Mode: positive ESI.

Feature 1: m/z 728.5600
strong (>30%): 337.275 [C21H37O3+]
medium (5-30%): 95.086 [C7H11+] 294.316 [C20H40N+] 338.279 392.294 [C20H43NO4P+]
weak (<5%): 109.101 [C8H13+] 121.102 123.117 263.238 339.290
ID: Ion formula C41H79NO7P+; adduct and structure open. Confidence 1.00. RT 22.1 min.

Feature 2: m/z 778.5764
strong (>30%): 387.291 [C25H39O3+]
medium (5-30%): 91.054 [C7H7+] 93.070 [C7H9+] 95.086 [C7H11+] 119.086 [C9H11+] 133.102 [C10H13+] 294.317 [C20H40N+] 361.275 [C23H37O3+] 392.294 [C20H43NO4P+] 418.310
ID: Ion formula C45H81NO7P+; adduct and structure open. Likely class: Glycerophospholipids. Confidence 1.00. RT 21.9 min.

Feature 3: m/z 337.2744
strong (>30%): 337.275 [precursor]
medium (5-30%): 95.086 [C7H11+] 97.101 [C7H13+] 107.086 [C8H11+] 109.101 [C8H13+] 121.102 [C9H13+] 123.117 [C9H15+] 133.102 [C10H13+] 245.227 [C18H29+ loss of C3H8O3] 263.238 [C18H31O+ loss of C3H6O2]
ID: Ion formula C21H37O3+; adduct and structure open. Confidence 1.00. RT 22.5 min.

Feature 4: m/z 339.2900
strong (>30%): 339.290 [precursor]
medium (5-30%): 95.086 [C7H11+] 97.101 [C7H13+] 109.101 [C8H13+] 121.102 [C9H13+] 135.117 [C10H15+] 149.133 [C11H17+] 265.254 [C18H33O+ loss of C3H6O2]
weak (<5%): 111.117 [C8H15+] 247.243 [C18H31+ loss of C3H8O3]
ID: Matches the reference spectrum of MG 18:1: C21H40O4, ion [M+H-H2O]+. RT 22.5 min.

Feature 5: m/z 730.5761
strong (>30%): 339.291 [C21H39O3+]
medium (5-30%): 294.317 [C20H40N+] 340.294 392.294
weak (<5%): 95.086 109.101 121.102 135.117 265.254 393.298
ID: Ion formula C41H81NO7P+; adduct and structure open. Likely class: Glycerophospholipids. Confidence 0.99. RT 23.0 min.

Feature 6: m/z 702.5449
strong (>30%): 313.275 [C19H37O3+] 339.291 [C21H39O3+]
medium (5-30%): 266.285 [C18H36N+] 340.294 364.263 [C18H39NO4P+]
weak (<5%): 95.086 121.102 135.117 265.254 390.279 [C20H41NO4P+]
ID: Likely formula C39H76NO7P ([M+H]+, ion C39H77NO7P+). Confidence 0.98. RT 21.7 min.

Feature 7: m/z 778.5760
strong (>30%): 354.281 [C24H36NO+] 387.291 [C25H39O3+] 389.307 [C25H41O3+] 637.558 [C43H73O3+]
medium (5-30%): 93.070 [C7H9+] 95.086 [C7H11+] 119.086 [C9H11+] 133.102 [C10H13+] 184.074 [C5H15NO4P+] 390.279
ID: Ion formula C45H81NO7P+; adduct and structure open. Confidence 1.00. RT 21.7 min.

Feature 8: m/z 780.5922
strong (>30%): 322.348 [C22H44N+] 361.275 [C23H37O3+] 420.326
medium (5-30%): 91.054 [C7H7+] 95.086 [C7H11+] 119.086 [C9H11+] 129.055 [C6H9O3+] 133.102 [C10H13+] 203.180 [C15H23+] 362.279
ID: Ion formula C45H83NO7P+; adduct and structure open. Likely class: Glycerophospholipids. Confidence 1.00. RT 23.0 min.

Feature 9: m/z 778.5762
strong (>30%): 387.291 [C25H39O3+]
medium (5-30%): 91.054 [C7H7+] 93.070 [C7H9+] 95.086 [C7H11+] 105.070 [C8H9+] 119.086 [C9H11+] 131.086 [C10H11+] 294.317 [C20H40N+] 359.260 [C23H35O3+] 392.294
ID: Ion formula C45H81NO7P+; adduct and structure open. Confidence 1.00. RT 22.4 min.

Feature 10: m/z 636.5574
strong (>30%): 337.275 [C21H37O3+] 339.290 [C21H39O3+]
medium (5-30%): 95.086 [C7H11+] 109.102 [C8H13+] 121.101 [C9H13+] 135.117 [C10H15+] 263.238 [C18H31O+] 283.263 [C18H35O2+] 309.280 [C20H37O2+] 601.521 [C39H69O4+ loss of H2O + NH3]
ID: Head-group and chain ions give diacylglycerol: DG 18:1_18:2, C39H70O5, [M+NH4]+. RT 22.5 min.

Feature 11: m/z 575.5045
strong (>30%): 95.086 [C7H11+] 575.505 [precursor]
medium (5-30%): 97.101 [C7H13+] 109.101 [C8H13+] 121.102 [C9H13+] 123.117 [C9H15+] 135.117 [C10H15+] 137.133 [C10H17+] 239.238 [C16H31O+] 263.238 [C18H31O+]
ID: Ion formula C37H67O4+; adduct and structure open. Likely class: Glycerolipids. Confidence 0.99. RT 22.4 min.

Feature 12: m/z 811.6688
strong (>30%): 184.075 [C5H15NO4P+]
medium (5-30%): 751.622 752.620 793.762
weak (<5%): 627.588
ID: sphingomyelin; SM 42:3;O2; C47H91N2O6P; [M+H]+. RT 22.1 min.

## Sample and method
Instrument: LTQ Velos ETD
Sample: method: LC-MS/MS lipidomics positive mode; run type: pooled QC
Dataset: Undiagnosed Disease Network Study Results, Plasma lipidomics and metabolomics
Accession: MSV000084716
